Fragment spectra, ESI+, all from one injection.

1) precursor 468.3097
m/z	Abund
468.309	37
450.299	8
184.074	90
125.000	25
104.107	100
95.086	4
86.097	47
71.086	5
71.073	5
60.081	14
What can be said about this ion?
Fragments are those of a lysophosphatidylcholine. Mass fits LPC 14:0, C22H46NO7P, as [M+H]+. Observed at 422 s.
Peak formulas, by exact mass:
  468.309 precursor
  450.299 C22H45NO6P+ (loss of H2O)
  184.074 C5H15NO4P+
  125.000 C2H6O4P+
  104.107 C5H14NO+
  95.086 C7H11+
  86.097 C5H12N+
  71.086 C5H11+
  60.081 C3H10N+

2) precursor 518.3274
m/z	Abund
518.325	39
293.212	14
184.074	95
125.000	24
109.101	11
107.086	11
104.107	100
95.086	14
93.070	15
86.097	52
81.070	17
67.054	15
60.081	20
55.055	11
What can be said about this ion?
lysophosphatidylcholine; LPC 18:3; C26H48NO7P; [M+H]+. Observed at 425 s.
Peak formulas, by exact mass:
  518.325 precursor
  293.212 C18H29O3+
  184.074 C5H15NO4P+
  125.000 C2H6O4P+
  109.101 C8H13+
  107.086 C8H11+
  104.107 C5H14NO+
  95.086 C7H11+
  93.070 C7H9+
  86.097 C5H12N+
  81.070 C6H9+
  67.054 C5H7+
  60.081 C3H10N+
  55.055 C4H7+

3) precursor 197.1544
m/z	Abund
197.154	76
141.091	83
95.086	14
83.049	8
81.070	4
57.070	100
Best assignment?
C12H21O2+; most likely C12H20O2 as [M+H]+. No structure assigned. Observed at 426 s.
Possible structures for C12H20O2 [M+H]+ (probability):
  0.44 2-tert-butyl-5,5-dimethylcyclohexane-1,3-dione, CC1(C)CC(=O)C(C(C)(C)C)C(=O)C1
  0.06 5,5-dimethyl-3-(2-methylpropoxy)cyclohex-2-en-1-one, CC(C)COC1=CC(=O)CC(C)(C)C1
  0.50 not listed
Peak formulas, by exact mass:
  197.154 precursor
  141.091 C8H13O2+ (loss of C4H8)
  95.086 C7H11+
  83.049 C5H7O+
  81.070 C6H9+
  57.070 C4H9+

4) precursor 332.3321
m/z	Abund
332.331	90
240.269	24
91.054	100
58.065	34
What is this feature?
The ion is C23H42N+. Likely class: Benzene and substituted derivatives. Observed at 428 s.
Peak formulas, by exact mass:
  332.331 precursor
  240.269 C16H34N+ (loss of C7H8)
  91.054 C7H7+
  58.065 C3H8N+

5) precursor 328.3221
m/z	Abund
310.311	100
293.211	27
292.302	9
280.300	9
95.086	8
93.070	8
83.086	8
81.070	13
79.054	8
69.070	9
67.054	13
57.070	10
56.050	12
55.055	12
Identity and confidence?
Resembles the [M+H]+ spectrum of SPB 17:1;O2 (m/z 286.2741); the precursor differs by +C3H6. So [M+H]+ of C20H41NO2. Probably C3H6 more (longer chain); the site is not known. The formula is firmer than the structure. Observed at 429 s.
Peak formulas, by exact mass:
  310.311 C20H40NO+ (loss of H2O)
  292.302 C20H38N+ (loss of 2 H2O)
  280.300 C19H38N+ (loss of CH4O2)
  95.086 C7H11+
  93.070 C7H9+
  83.086 C6H11+
  81.070 C6H9+
  79.054 C6H7+
  69.070 C5H9+
  67.054 C5H7+
  57.070 C4H9+
  56.050 C3H6N+
  55.055 C4H7+

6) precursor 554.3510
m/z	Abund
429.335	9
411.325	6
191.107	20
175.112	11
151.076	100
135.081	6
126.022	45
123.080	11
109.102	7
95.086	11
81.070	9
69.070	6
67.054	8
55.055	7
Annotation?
C30H52NO6S+; most likely C30H51NO6S as [M+H]+. No structure assigned. Observed at 434 s.
Possible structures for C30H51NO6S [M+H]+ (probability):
  0.20 Cc1c(O)cc2c(c1C)OC(C)(CCCC(C)CCCC(C)CCCC(C)C(=O)NCCS(=O)(=O)O)CC2 (in silico)
  0.80 not listed
Peak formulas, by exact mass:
  411.325 C28H43O2+
  191.107 C12H15O2+
  175.112 C12H15O+
  151.076 C9H11O2+
  135.081 C9H11O+
  126.022 C2H8NO3S+
  123.080 C8H11O+
  109.102 C8H13+
  95.086 C7H11+
  81.070 C6H9+
  69.070 C5H9+
  67.054 C5H7+
  55.055 C4H7+

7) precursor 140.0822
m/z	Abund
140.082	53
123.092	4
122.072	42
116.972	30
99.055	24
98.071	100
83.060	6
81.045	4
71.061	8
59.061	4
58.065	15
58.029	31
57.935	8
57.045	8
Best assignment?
C6H10N3O+; most likely C6H9N3O as [M+H]+. No structure assigned. Observed at 437 s.
Peak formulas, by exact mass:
  140.082 precursor
  122.072 C6H8N3+ (loss of H2O)
  99.055 C4H7N2O+ (loss of C2H3N)
  98.071 C4H8N3+ (loss of C2H2O)
  83.060 C4H7N2+ (loss of C2H3NO)
  81.045 C4H5N2+ (loss of C2H5NO)
  71.061 C3H7N2+ (loss of C3H3NO)
  59.061 C2H7N2+ (loss of C4H3NO)
  58.065 C3H8N+ (loss of C3H2N2O)
  58.029 C2H4NO+ (loss of C4H6N2)
  57.045 C2H5N2+ (loss of C4H5NO)

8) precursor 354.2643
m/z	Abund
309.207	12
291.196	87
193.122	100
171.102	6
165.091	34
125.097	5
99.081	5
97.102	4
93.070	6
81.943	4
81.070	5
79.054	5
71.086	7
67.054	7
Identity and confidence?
The ion is C20H36NO4+. Likely class: Fatty Acyls. Observed at 438 s.
Peak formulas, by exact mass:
  309.207 C18H29O4+ (loss of C2H7N)
  291.196 C18H27O3+ (loss of C2H9NO)
  193.122 C12H17O2+
  171.102 C9H15O3+
  165.091 C10H13O2+
  125.097 C8H13O+
  99.081 C6H11O+
  97.102 C7H13+
  93.070 C7H9+
  81.070 C6H9+
  79.054 C6H7+
  71.086 C5H11+
  67.054 C5H7+

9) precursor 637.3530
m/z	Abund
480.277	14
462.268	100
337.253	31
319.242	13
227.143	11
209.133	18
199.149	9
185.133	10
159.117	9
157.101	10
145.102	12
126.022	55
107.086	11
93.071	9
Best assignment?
C33H53N2O8S+; most likely C33H49NO8S as [M+NH4]+. No structure assigned. Observed at 439 s.
Possible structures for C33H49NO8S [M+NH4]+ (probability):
  0.19 CC(CCC(=O)NCCS(=O)(=O)O)C1CCC2C3C(O)CC4CC(OC(=O)c5ccccc5)CCC4(C)C3CC(O)C12C (in silico)
  0.03 CC(CCC(=O)NCCS(=O)(=O)O)C1CCC2C3C(O)CC4CC(O)CCC4(C)C3CC(OC(=O)c3ccccc3)C12C (in silico)
  0.78 not listed
Peak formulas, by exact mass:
  480.277 C26H42NO5S+
  462.268 C26H40NO4S+
  227.143 C16H19O+
  199.149 C15H19+
  185.133 C14H17+
  159.117 C12H15+
  157.101 C12H13+
  145.102 C11H13+
  126.022 C2H8NO3S+
  107.086 C8H11+
  93.071 C7H9+

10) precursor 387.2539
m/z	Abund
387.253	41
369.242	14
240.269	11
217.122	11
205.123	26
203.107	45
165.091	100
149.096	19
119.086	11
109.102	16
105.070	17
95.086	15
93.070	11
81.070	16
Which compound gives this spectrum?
The ion is C24H35O4+. Observed at 439 s.
Peak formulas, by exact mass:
  387.253 precursor
  369.242 C24H33O3+ (loss of H2O)
  217.122 C14H17O2+
  205.123 C13H17O2+
  203.107 C13H15O2+
  165.091 C10H13O2+
  149.096 C10H13O+
  119.086 C9H11+
  109.102 C8H13+
  105.070 C8H9+
  95.086 C7H11+
  93.070 C7H9+
  81.070 C6H9+

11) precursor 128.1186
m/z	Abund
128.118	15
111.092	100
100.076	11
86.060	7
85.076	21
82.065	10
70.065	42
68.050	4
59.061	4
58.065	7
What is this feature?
C6H14N3+; most likely C6H13N3 as [M+H]+. No structure assigned. Observed at 441 s.
Possible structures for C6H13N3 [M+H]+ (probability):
  0.23 2-(2-methyl-4,5-dihydroimidazol-1-yl)ethanamine, CC1=NCCN1CCN
  0.06 (2-methyl-1,4,5,6-tetrahydropyrimidin-6-yl)methanamine, CC1=NCCC(CN)N1
  0.04 2,6-dimethyl-1,4,5,6-tetrahydropyrimidin-4-amine, CC1=NC(N)CC(C)N1
  0.67 not listed
Peak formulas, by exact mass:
  128.118 precursor
  111.092 C6H11N2+ (loss of NH3)
  85.076 C4H9N2+ (loss of C2H5N)
  82.065 C5H8N+ (loss of CH6N2)
  70.065 C4H8N+ (loss of C2H6N2)
  68.050 C4H6N+ (loss of C2H8N2)
  59.061 C2H7N2+ (loss of C4H7N)
  58.065 C3H8N+ (loss of C3H6N2)

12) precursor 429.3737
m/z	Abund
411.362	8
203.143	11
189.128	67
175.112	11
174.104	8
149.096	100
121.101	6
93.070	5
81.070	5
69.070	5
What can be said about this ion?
The ion is C29H49O2+. Observed at 442 s.
Peak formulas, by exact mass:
  411.362 C29H47O+ (loss of H2O)
  203.143 C14H19O+
  189.128 C13H17O+
  175.112 C12H15O+
  149.096 C10H13O+
  121.101 C9H13+
  93.070 C7H9+
  81.070 C6H9+
  69.070 C5H9+

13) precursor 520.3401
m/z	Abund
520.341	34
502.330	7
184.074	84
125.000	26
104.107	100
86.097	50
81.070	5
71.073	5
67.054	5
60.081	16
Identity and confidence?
Lipid: LPC 18:2 (C26H50NO7P, [M+H]+). Observed at 444 s.
Peak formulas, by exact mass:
  520.341 precursor
  502.330 C26H49NO6P+ (loss of H2O)
  184.074 C5H15NO4P+
  125.000 C2H6O4P+
  104.107 C5H14NO+
  86.097 C5H12N+
  81.070 C6H9+
  67.054 C5H7+
  60.081 C3H10N+

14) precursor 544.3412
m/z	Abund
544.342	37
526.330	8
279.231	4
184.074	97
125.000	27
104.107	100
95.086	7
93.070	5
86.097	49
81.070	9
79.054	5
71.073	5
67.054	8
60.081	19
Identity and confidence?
Fragments are those of a lysophosphatidylcholine. Mass fits LPC 20:4, C28H50NO7P, as [M+H]+. Observed at 444 s.
Peak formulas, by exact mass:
  544.342 precursor
  526.330 C28H49NO6P+ (loss of H2O)
  279.231 C18H31O2+
  184.074 C5H15NO4P+
  125.000 C2H6O4P+
  104.107 C5H14NO+
  95.086 C7H11+
  93.070 C7H9+
  86.097 C5H12N+
  81.070 C6H9+
  79.054 C6H7+
  67.054 C5H7+
  60.081 C3H10N+

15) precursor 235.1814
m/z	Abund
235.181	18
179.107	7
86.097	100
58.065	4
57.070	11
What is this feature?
C14H23N2O+; most likely C14H22N2O as [M+H]+. No structure assigned. Observed at 445 s.
Peak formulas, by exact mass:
  235.181 precursor
  86.097 C5H12N+
  58.065 C3H8N+
  57.070 C4H9+

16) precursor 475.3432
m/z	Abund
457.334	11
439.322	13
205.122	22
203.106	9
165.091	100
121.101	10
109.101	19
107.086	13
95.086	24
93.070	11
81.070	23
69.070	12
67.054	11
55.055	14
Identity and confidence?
The ion is C29H47O5+. Likely class: Prenol lipids. Observed at 447 s.
Peak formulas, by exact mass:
  457.334 C29H45O4+ (loss of H2O)
  439.322 C29H43O3+ (loss of 2 H2O)
  205.122 C13H17O2+
  203.106 C13H15O2+
  165.091 C10H13O2+
  121.101 C9H13+
  109.101 C8H13+
  107.086 C8H11+
  95.086 C7H11+
  93.070 C7H9+
  81.070 C6H9+
  69.070 C5H9+
  67.054 C5H7+
  55.055 C4H7+

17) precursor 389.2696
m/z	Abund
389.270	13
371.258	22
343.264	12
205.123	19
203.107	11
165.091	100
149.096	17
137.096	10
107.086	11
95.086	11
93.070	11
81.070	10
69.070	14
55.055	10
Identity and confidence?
The ion is C24H37O4+. Observed at 447 s.
Peak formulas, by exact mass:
  389.270 precursor
  371.258 C24H35O3+ (loss of H2O)
  343.264 C23H35O2+ (loss of CH2O2)
  205.123 C13H17O2+
  203.107 C13H15O2+
  165.091 C10H13O2+
  149.096 C10H13O+
  137.096 C9H13O+
  107.086 C8H11+
  95.086 C7H11+
  93.070 C7H9+
  81.070 C6H9+
  69.070 C5H9+
  55.055 C4H7+

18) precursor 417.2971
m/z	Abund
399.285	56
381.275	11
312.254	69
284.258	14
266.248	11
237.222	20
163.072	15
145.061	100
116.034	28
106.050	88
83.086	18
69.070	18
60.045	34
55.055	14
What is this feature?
C21H41N2O6+; most likely C21H40N2O6 as [M+H]+. No structure assigned. Observed at 448 s.
Possible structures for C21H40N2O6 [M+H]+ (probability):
  0.15 CCCCCCCCCCCCCC(O)CC(=O)NCC(=O)NC(CO)C(=O)O (in silico)
  0.06 CC(C)CCCCCCCCCCC(O)CC(=O)NCC(=O)NC(CO)C(=O)O (in silico)
  0.79 not listed
Peak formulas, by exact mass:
  399.285 C21H39N2O5+ (loss of H2O)
  381.275 C21H37N2O4+ (loss of 2 H2O)
  312.254 C18H34NO3+
  284.258 C17H34NO2+
  266.248 C17H32NO+
  237.222 C16H29O+
  163.072 C5H11N2O4+
  145.061 C5H9N2O3+
  116.034 C4H6NO3+
  106.050 C3H8NO3+
  83.086 C6H11+
  69.070 C5H9+
  60.045 C2H6NO+
  55.055 C4H7+

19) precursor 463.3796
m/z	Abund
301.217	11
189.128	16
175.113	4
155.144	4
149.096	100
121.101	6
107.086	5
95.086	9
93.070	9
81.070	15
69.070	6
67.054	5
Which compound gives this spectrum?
C29H51O4+; most likely C29H50O4 as [M+H]+. No structure assigned. Observed at 450 s.
Possible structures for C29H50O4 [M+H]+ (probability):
  0.06 CC1=C(C)C(=O)C(CCC(C)(O)CCCC(C)CCCC(C)CCCC(C)CO)=C(C)C1=O
  0.04 Cc1c(C)c2c(c(C)c1O)CCC(C)(CCCC(C)CC(O)CC(C)CCCC(C)(C)O)O2
  0.04 Cc1cc(C)c2c(c1C)OC(C)(CCCC(C)CCCC(C)(O)CCC(O)C(C)(C)O)CC2 (in silico)
  0.04 Cc1c(C)c2c(c(C)c1O)CCC(C)(CCCC(C)CCCC(C)(O)CCCC(C)(C)O)O2
  0.82 not listed
Peak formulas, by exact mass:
  189.128 C13H17O+
  155.144 C10H19O+
  149.096 C10H13O+
  121.101 C9H13+
  107.086 C8H11+
  95.086 C7H11+
  93.070 C7H9+
  81.070 C6H9+
  69.070 C5H9+
  67.054 C5H7+

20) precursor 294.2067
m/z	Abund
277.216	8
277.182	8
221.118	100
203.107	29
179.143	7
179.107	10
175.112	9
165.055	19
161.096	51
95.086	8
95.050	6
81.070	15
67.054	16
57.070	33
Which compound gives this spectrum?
The ion is C17H28NO3+. Observed at 452 s.
Peak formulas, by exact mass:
  221.118 C13H17O3+ (loss of C4H11N)
  179.143 C12H19O+
  179.107 C11H15O2+
  175.112 C12H15O+
  165.055 C9H9O3+
  161.096 C11H13O+
  95.086 C7H11+
  95.050 C6H7O+
  81.070 C6H9+
  67.054 C5H7+
  57.070 C4H9+

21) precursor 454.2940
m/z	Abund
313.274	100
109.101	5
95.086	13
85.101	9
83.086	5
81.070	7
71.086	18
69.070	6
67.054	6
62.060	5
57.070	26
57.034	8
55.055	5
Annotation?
lysophosphatidylethanolamine; LPE 16:0; C21H44NO7P; [M+H]+. Observed at 454 s.
Peak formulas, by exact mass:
  313.274 C19H37O3+
  109.101 C8H13+
  95.086 C7H11+
  85.101 C6H13+
  83.086 C6H11+
  81.070 C6H9+
  71.086 C5H11+
  69.070 C5H9+
  67.054 C5H7+
  62.060 C2H8NO+
  57.070 C4H9+
  57.034 C3H5O+
  55.055 C4H7+

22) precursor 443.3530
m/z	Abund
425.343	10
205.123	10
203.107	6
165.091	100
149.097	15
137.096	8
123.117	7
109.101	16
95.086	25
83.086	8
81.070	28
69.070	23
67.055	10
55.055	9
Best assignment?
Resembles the [M+H]+ spectrum of ergocalciferol (C=C1CCC(O)CC1=CC=C1CCCC2(C)C1CCC2C(C)C=CC(C)C(C)C, m/z 397.3465); the precursor differs by +CH2O2. Likely C29H46O3, observed as [M+H]+. The scaffold is a hypothesis. Observed at 455 s.
Peak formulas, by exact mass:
  425.343 C29H45O2+ (loss of H2O)
  205.123 C13H17O2+
  203.107 C13H15O2+
  165.091 C10H13O2+
  123.117 C9H15+
  109.101 C8H13+
  95.086 C7H11+
  83.086 C6H11+
  81.070 C6H9+
  69.070 C5H9+
  67.055 C5H7+
  55.055 C4H7+

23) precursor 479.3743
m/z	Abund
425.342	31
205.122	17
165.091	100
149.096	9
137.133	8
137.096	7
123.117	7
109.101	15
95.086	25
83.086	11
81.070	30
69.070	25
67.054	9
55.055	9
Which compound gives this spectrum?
The ion is C29H51O5+. Likely class: Prenol lipids. Observed at 455 s.
Peak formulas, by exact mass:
  425.342 C29H45O2+ (loss of 3 H2O)
  205.122 C13H17O2+
  165.091 C10H13O2+
  149.096 C10H13O+
  137.133 C10H17+
  137.096 C9H13O+
  123.117 C9H15+
  109.101 C8H13+
  95.086 C7H11+
  83.086 C6H11+
  81.070 C6H9+
  69.070 C5H9+
  67.054 C5H7+
  55.055 C4H7+

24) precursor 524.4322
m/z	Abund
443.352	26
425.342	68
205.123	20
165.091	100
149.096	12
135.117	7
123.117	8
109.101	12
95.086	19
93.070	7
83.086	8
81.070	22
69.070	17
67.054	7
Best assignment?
Best ion formula, uncertain: C31H58NO5+. Observed at 456 s.
Peak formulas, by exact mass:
  443.352 C29H47O3+ (loss of C2H11NO2)
  425.342 C29H45O2+ (loss of C2H13NO3)
  205.123 C13H17O2+
  165.091 C10H13O2+
  149.096 C10H13O+
  135.117 C10H15+
  123.117 C9H15+
  109.101 C8H13+
  95.086 C7H11+
  93.070 C7H9+
  83.086 C6H11+
  81.070 C6H9+
  69.070 C5H9+
  67.054 C5H7+

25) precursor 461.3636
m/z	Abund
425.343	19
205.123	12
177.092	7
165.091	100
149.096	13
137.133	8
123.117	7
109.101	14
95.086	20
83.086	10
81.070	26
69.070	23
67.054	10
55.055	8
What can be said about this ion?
The ion is C29H49O4+. Likely class: Prenol lipids. Observed at 456 s.
Peak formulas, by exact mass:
  425.343 C29H45O2+ (loss of 2 H2O)
  205.123 C13H17O2+
  177.092 C11H13O2+
  165.091 C10H13O2+
  149.096 C10H13O+
  137.133 C10H17+
  123.117 C9H15+
  109.101 C8H13+
  95.086 C7H11+
  83.086 C6H11+
  81.070 C6H9+
  69.070 C5H9+
  67.054 C5H7+
  55.055 C4H7+

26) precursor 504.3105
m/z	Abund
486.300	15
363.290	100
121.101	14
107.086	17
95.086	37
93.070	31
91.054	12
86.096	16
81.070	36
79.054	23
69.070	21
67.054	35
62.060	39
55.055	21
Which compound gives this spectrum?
[M+H]+ of LPE 20:3, C25H46NO7P (rule-based lipid annotation). Observed at 457 s.
Peak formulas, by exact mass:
  486.300 C25H45NO6P+ (loss of H2O)
  363.290 C23H39O3+
  121.101 C9H13+
  107.086 C8H11+
  95.086 C7H11+
  93.070 C7H9+
  91.054 C7H7+
  81.070 C6H9+
  79.054 C6H7+
  69.070 C5H9+
  67.054 C5H7+
  62.060 C2H8NO+
  55.055 C4H7+

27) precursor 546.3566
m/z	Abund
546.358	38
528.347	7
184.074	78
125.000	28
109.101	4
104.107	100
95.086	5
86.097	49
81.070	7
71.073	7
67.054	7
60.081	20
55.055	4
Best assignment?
Level 3: LPC 20:3 | C28H52NO7P | [M+H]+. Observed at 457 s.
Peak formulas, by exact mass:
  546.358 precursor
  528.347 C28H51NO6P+ (loss of H2O)
  184.074 C5H15NO4P+
  125.000 C2H6O4P+
  109.101 C8H13+
  104.107 C5H14NO+
  95.086 C7H11+
  86.097 C5H12N+
  81.070 C6H9+
  67.054 C5H7+
  60.081 C3H10N+
  55.055 C4H7+

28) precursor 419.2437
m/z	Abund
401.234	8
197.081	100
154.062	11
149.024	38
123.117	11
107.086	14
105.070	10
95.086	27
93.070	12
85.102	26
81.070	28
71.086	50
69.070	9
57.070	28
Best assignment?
Best ion formula, uncertain: C24H35O6+. Observed at 459 s.
Peak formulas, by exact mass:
  401.234 C24H33O5+ (loss of H2O)
  197.081 C10H13O4+
  154.062 C8H10O3+•
  149.024 C8H5O3+
  123.117 C9H15+
  107.086 C8H11+
  105.070 C8H9+
  95.086 C7H11+
  93.070 C7H9+
  85.102 C6H13+
  81.070 C6H9+
  71.086 C5H11+
  69.070 C5H9+
  57.070 C4H9+

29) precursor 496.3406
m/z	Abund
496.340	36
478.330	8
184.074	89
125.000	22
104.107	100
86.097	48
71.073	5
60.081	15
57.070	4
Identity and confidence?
lysophosphatidylcholine; LPC 16:0; C24H50NO7P; [M+H]+. Observed at 459 s.
Peak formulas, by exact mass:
  496.340 precursor
  478.330 C24H49NO6P+ (loss of H2O)
  184.074 C5H15NO4P+
  125.000 C2H6O4P+
  104.107 C5H14NO+
  86.097 C5H12N+
  60.081 C3H10N+
  57.070 C4H9+

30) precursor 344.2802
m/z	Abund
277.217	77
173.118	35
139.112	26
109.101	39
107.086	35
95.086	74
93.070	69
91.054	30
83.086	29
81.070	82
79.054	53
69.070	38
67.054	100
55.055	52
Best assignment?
The ion is C19H38NO4+. Likely class: Fatty Acyls. Observed at 461 s.
Peak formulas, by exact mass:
  277.217 C18H29O2+ (loss of CH9NO2)
  173.118 C9H17O3+
  139.112 C9H15O+
  109.101 C8H13+
  107.086 C8H11+
  95.086 C7H11+
  93.070 C7H9+
  91.054 C7H7+
  83.086 C6H11+
  81.070 C6H9+
  79.054 C6H7+
  69.070 C5H9+
  67.054 C5H7+
  55.055 C4H7+

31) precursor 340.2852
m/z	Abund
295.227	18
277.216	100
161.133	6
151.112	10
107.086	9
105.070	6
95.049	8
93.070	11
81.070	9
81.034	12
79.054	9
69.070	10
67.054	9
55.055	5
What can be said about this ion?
The ion is C20H38NO3+. Observed at 462 s.
Peak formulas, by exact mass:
  295.227 C18H31O3+ (loss of C2H7N)
  277.216 C18H29O2+ (loss of C2H9NO)
  161.133 C12H17+
  151.112 C10H15O+
  107.086 C8H11+
  105.070 C8H9+
  95.049 C6H7O+
  93.070 C7H9+
  81.070 C6H9+
  81.034 C5H5O+
  79.054 C6H7+
  69.070 C5H9+
  67.054 C5H7+
  55.055 C4H7+

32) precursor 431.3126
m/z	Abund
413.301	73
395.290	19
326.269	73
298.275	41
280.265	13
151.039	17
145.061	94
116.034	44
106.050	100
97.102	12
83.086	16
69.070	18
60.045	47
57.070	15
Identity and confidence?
C22H43N2O6+; most likely C22H42N2O6 as [M+H]+. No structure assigned. Likely class: Carboxylic acids and derivatives. Observed at 463 s.
Possible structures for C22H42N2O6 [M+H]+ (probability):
  0.30 N-3-hydroxy-13-methyl-hexadecanoyl glycyl-serine, CC(C)CCCCCCCCCCCC(O)CC(=O)NCC(=O)NC(CO)C(=O)O
  0.03 CCCCCCCCCCCCCCC(O)CC(=O)NCC(=O)NC(CO)C(=O)O (in silico)
  0.03 CCCC(C)CCCCCCCCCC(O)CC(=O)NCC(=O)NC(CO)C(=O)O
  0.64 not listed
Peak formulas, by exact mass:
  413.301 C22H41N2O5+ (loss of H2O)
  395.290 C22H39N2O4+ (loss of 2 H2O)
  326.269 C19H36NO3+
  298.275 C18H36NO2+
  280.265 C18H34NO+
  151.039 C8H7O3+
  145.061 C5H9N2O3+
  116.034 C4H6NO3+
  106.050 C3H8NO3+
  97.102 C7H13+
  83.086 C6H11+
  69.070 C5H9+
  60.045 C2H6NO+
  57.070 C4H9+

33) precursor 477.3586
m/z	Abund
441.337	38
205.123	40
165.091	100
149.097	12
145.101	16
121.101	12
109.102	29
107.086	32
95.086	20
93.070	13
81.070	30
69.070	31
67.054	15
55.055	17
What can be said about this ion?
The ion is C29H49O5+. Observed at 464 s.
Peak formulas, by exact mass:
  441.337 C29H45O3+ (loss of 2 H2O)
  205.123 C13H17O2+
  165.091 C10H13O2+
  149.097 C10H13O+
  145.101 C11H13+
  121.101 C9H13+
  109.102 C8H13+
  107.086 C8H11+
  95.086 C7H11+
  93.070 C7H9+
  81.070 C6H9+
  69.070 C5H9+
  67.054 C5H7+
  55.055 C4H7+

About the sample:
Source: Mus musculus
Mass spectrometer: Q Exactive
Study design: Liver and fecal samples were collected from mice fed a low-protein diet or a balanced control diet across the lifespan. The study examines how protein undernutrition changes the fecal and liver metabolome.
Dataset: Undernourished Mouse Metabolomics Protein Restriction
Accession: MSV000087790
